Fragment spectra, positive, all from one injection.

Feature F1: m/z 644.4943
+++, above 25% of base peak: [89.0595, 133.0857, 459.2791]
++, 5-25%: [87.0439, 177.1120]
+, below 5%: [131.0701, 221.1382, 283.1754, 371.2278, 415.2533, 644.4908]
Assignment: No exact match. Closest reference: Polidocanol, CCCCCCCCCCCCOCCOCCOCCOCCOCCOCCOCCOCCOCCO ([M+NH4]+ 600.4681), shifted by +44.0262 (+C2H4O). 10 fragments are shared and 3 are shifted. Likely C32H66O11, observed as [M+NH4]+. The formula is firmer than the structure. Eluted at 717 s.
Annotated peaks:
  644.4908 = precursor
  459.2791 = C20H43O11+ (C12H27N lost)
  415.2533 = C18H39O10+
  371.2278 = C16H35O9+
  283.1754 = C12H27O7+
  221.1382 = C10H21O5+
  131.0701 = C6H11O3+
  89.0595 = C4H9O2+
  87.0439 = C4H7O2+

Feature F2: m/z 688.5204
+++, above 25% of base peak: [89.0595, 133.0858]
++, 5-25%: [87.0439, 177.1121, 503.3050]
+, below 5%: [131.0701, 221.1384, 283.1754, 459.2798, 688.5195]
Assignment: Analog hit: Polidocanol | CCCCCCCCCCCCOCCOCCOCCOCCOCCOCCOCCOCCOCCO | [M+NH4]+ | delta +88.0524 | +C4H8O2. (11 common, 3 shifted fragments) That gives C34H70O12 ([M+NH4]+). Treat the relationship as a lead only. Eluted at 688 s.
Annotated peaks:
  688.5195 = precursor
  503.3050 = C22H47O12+ (C12H27N lost)
  459.2798 = C20H43O11+
  283.1754 = C12H27O7+
  221.1384 = C10H21O5+
  131.0701 = C6H11O3+
  89.0595 = C4H9O2+
  87.0439 = C4H7O2+

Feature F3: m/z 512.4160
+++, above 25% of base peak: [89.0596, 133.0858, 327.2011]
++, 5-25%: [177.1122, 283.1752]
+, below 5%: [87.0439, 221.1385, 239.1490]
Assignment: C26H58NO8+; most likely C26H54O8 as [M+NH4]+. No structure assigned. Class: Organooxygen compounds. Eluted at 692 s.
Annotated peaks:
  327.2011 = C14H31O8+ (C12H27N lost)
  283.1752 = C12H27O7+
  239.1490 = C10H23O6+
  89.0596 = C4H9O2+
Structure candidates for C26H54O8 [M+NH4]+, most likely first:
  Dodecylheptaglycol, CCCCCCCCCCCCOCCOCCOCCOCCOCCOCCOCCO 0.30
  CCCCCCCCCCC(C)OCCOCCOCCOCCOCCOCCOCCO (in silico) 0.05
  not listed 0.65

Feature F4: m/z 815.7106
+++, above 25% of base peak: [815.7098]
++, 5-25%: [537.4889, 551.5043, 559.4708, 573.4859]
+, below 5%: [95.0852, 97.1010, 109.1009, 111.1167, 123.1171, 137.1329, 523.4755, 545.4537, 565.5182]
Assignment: Best ion formula, uncertain: C50H96NaO6+. Eluted at 700 s.
Annotated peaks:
  815.7098 = precursor
  573.4859 = C35H66NaO4+
  559.4708 = C34H64NaO4+
  551.5043 = C35H67O4+
  545.4537 = C33H62NaO4+
  537.4889 = C34H65O4+
  137.1329 = C10H17+
  123.1171 = C9H15+
  111.1167 = C8H15+
  109.1009 = C8H13+
  97.1010 = C7H13+
  95.0852 = C7H11+

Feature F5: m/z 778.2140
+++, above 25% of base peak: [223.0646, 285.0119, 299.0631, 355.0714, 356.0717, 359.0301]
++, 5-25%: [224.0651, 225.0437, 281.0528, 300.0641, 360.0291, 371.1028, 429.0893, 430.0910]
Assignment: No confident match or formula. Eluted at 704 s.

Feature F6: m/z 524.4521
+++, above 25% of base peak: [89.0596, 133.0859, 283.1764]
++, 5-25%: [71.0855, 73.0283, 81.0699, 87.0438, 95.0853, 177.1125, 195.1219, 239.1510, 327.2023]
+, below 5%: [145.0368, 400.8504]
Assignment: C28H62NO7+; most likely C28H58O7 as [M+NH4]+. No structure assigned. Eluted at 701 s.
Annotated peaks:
  283.1764 = C12H27O7+
  195.1219 = C8H19O5+
  95.0853 = C7H11+
  87.0438 = C4H7O2+
  81.0699 = C6H9+
  73.0283 = C3H5O2+
  71.0855 = C5H11+
Structure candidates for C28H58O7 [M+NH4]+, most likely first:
  CCCCCCCCCCCCCCCCOCCOCCOCCOCCOCCOCCO 0.48
  CCCCCCCCCCCCOCCOCCOCCOCCOCCOCCOCCCC 0.12
  CCCCCCCCCCCCCOCCOCCOCCOCCOCCOCCOC(C)C 0.07
  not listed 0.33

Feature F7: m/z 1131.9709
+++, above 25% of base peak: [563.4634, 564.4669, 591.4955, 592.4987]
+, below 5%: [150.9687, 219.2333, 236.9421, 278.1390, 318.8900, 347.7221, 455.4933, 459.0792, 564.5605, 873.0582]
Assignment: Not annotated. Eluted at 707 s.

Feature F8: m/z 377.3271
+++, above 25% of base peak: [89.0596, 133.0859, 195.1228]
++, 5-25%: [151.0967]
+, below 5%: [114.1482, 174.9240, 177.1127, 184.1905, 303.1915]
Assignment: C21H45O5+; most likely C21H44O5 as [M+H]+. No structure assigned. Eluted at 708 s.
Annotated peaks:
  195.1228 = C8H19O5+ (C13H26 lost)
  151.0967 = C6H15O4+
Structure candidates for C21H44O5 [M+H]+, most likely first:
  2-[2-[2-(2-tridecoxyethoxy)ethoxy]ethoxy]ethanol, CCCCCCCCCCCCCOCCOCCOCCOCCO 0.46
  not listed 0.54

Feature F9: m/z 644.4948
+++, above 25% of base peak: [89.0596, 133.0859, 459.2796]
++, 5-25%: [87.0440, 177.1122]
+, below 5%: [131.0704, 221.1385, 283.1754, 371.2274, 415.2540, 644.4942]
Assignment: Level 3: related to the [M+NH4]+ ion of Polidocanol, CCCCCCCCCCCCOCCOCCOCCOCCOCCOCCOCCOCCOCCO, with +C2H4O (+44.0262 Da). 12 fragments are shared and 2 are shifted. So [M+NH4]+ of C32H66O11. The scaffold is a hypothesis. Eluted at 713 s.
Annotated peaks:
  644.4942 = precursor
  459.2796 = C20H43O11+ (C12H27N lost)
  415.2540 = C18H39O10+
  371.2274 = C16H35O9+
  283.1754 = C12H27O7+
  221.1385 = C10H21O5+
  131.0704 = C6H11O3+
  89.0596 = C4H9O2+
  87.0440 = C4H7O2+

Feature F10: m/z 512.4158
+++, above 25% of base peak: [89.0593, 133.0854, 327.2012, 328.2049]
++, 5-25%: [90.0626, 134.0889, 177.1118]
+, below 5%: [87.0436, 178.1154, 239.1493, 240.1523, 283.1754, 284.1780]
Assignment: C26H58NO8+; most likely C26H54O8 as [M+NH4]+. No structure assigned. Eluted at 711 s.
Annotated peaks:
  327.2012 = C14H31O8+ (C12H27N lost)
  89.0593 = C4H9O2+
Structure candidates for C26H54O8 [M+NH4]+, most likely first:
  Dodecylheptaglycol, CCCCCCCCCCCCOCCOCCOCCOCCOCCOCCOCCO 0.30
  CCCCCCCCCCC(C)OCCOCCOCCOCCOCCOCCOCCO (in silico) 0.05
  not listed 0.65

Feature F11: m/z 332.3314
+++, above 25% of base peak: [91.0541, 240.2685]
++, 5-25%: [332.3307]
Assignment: [M]+ of C23H42N: Benzyl-dimethyl-tetradecylammonium, CCCCCCCCCCCCCC[N+](C)(C)Cc1ccccc1, or an isomer much like it. Eluted at 700 s.
Annotated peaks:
  332.3307 = precursor
  240.2685 = C16H34N+ (C7H8 lost)
  91.0541 = C7H7+
Structure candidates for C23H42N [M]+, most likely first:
  Benzyl-dimethyl-tetradecylammonium, CCCCCCCCCCCCCC[N+](C)(C)Cc1ccccc1 0.97
  not listed 0.03

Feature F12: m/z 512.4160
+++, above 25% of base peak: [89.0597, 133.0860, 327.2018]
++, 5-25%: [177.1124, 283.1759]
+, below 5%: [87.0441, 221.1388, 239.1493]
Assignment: C26H58NO8+; most likely C26H54O8 as [M+NH4]+. No structure assigned. Class: Organooxygen compounds. Eluted at 715 s.
Annotated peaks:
  327.2018 = C14H31O8+ (C12H27N lost)
  283.1759 = C12H27O7+
  239.1493 = C10H23O6+
  89.0597 = C4H9O2+
Structure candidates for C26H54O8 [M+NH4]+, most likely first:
  Dodecylheptaglycol, CCCCCCCCCCCCOCCOCCOCCOCCOCCOCCOCCO 0.30
  CCCCCCCCCCC(C)OCCOCCOCCOCCOCCOCCOCCO (in silico) 0.05
  not listed 0.65

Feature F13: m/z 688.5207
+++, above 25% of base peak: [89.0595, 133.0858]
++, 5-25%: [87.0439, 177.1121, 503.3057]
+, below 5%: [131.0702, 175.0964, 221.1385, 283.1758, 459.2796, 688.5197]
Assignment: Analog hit: Polidocanol | CCCCCCCCCCCCOCCOCCOCCOCCOCCOCCOCCOCCOCCO | [M+NH4]+ | delta +88.0524 | +C4H8O2. (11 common, 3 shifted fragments) So [M+NH4]+ of C34H70O12. Treat the relationship as a lead only. Eluted at 692 s.
Annotated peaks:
  688.5197 = precursor
  503.3057 = C22H47O12+ (C12H27N lost)
  459.2796 = C20H43O11+
  283.1758 = C12H27O7+
  221.1385 = C10H21O5+
  175.0964 = C8H15O4+
  131.0702 = C6H11O3+
  89.0595 = C4H9O2+
  87.0439 = C4H7O2+

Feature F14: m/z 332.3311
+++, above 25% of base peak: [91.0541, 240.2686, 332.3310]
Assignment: [M]+ of C23H42N: Benzyl-dimethyl-tetradecylammonium, CCCCCCCCCCCCCC[N+](C)(C)Cc1ccccc1, or an isomer much like it. Eluted at 718 s.
Annotated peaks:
  332.3310 = precursor
  240.2686 = C16H34N+ (C7H8 lost)
  91.0541 = C7H7+
Structure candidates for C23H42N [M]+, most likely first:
  Benzyl-dimethyl-tetradecylammonium, CCCCCCCCCCCCCC[N+](C)(C)Cc1ccccc1 0.97
  not listed 0.03

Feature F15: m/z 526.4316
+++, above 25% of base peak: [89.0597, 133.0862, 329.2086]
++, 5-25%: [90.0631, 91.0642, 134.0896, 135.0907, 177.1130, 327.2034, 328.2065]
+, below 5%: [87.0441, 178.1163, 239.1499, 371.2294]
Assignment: C27H60NO8+; most likely C27H56O8 as [M+NH4]+. No structure assigned. Class: Organooxygen compounds. Eluted at 712 s.
Annotated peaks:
  87.0441 = C4H7O2+
Structure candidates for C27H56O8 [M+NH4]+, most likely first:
  CCCCCCCCCCCCCOCCOCCOCCOCCOCCOCCOCCO 0.18
  CCCCCCCCCCCC(C)OCCOCCOCCOCCOCCOCCOCCO (in silico) 0.06
  not listed 0.76

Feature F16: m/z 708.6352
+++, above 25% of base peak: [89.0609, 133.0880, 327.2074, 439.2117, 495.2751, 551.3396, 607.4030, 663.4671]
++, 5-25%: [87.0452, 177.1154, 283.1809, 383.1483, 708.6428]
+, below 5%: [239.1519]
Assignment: No confident match or formula. Eluted at 716 s.

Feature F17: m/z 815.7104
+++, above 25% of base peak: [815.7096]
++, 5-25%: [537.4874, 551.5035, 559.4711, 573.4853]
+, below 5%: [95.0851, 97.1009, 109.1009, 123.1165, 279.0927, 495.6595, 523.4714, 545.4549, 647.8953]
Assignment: Best ion formula, uncertain: C50H96NaO6+. Eluted at 692 s.
Annotated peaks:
  815.7096 = precursor
  573.4853 = C35H66NaO4+
  559.4711 = C34H64NaO4+
  545.4549 = C33H62NaO4+
  123.1165 = C9H15+
  109.1009 = C8H13+
  97.1009 = C7H13+
  95.0851 = C7H11+

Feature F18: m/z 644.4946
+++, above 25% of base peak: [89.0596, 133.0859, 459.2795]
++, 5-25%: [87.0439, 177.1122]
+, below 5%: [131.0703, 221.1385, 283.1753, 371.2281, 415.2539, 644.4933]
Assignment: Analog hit: Polidocanol | CCCCCCCCCCCCOCCOCCOCCOCCOCCOCCOCCOCCOCCO | [M+NH4]+ | delta +44.0262 | +C2H4O. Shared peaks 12, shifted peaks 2. So [M+NH4]+ of C32H66O11. The formula is firmer than the structure. Eluted at 708 s.
Annotated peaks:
  644.4933 = precursor
  459.2795 = C20H43O11+ (C12H27N lost)
  415.2539 = C18H39O10+
  371.2281 = C16H35O9+
  283.1753 = C12H27O7+
  221.1385 = C10H21O5+
  131.0703 = C6H11O3+
  89.0596 = C4H9O2+
  87.0439 = C4H7O2+

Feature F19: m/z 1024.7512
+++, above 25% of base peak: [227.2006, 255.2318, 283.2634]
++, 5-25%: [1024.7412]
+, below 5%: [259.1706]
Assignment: Not annotated. Eluted at 700 s.

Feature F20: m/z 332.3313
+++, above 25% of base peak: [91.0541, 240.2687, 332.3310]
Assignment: [M]+ of C23H42N: Benzyl-dimethyl-tetradecylammonium, CCCCCCCCCCCCCC[N+](C)(C)Cc1ccccc1, or an isomer much like it. Class: Benzene and substituted derivatives. Eluted at 705 s.
Annotated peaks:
  332.3310 = precursor
  240.2687 = C16H34N+ (C7H8 lost)
  91.0541 = C7H7+
Structure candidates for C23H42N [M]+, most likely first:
  Benzyl-dimethyl-tetradecylammonium, CCCCCCCCCCCCCC[N+](C)(C)Cc1ccccc1 0.97
  not listed 0.03

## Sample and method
MS platform: Orbitrap ID-X
Study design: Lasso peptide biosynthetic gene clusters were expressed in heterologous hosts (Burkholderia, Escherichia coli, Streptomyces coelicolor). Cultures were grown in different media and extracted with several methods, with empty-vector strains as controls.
Run type: blank
Method: Orbitrap ID-X LC-MS/MS
Study: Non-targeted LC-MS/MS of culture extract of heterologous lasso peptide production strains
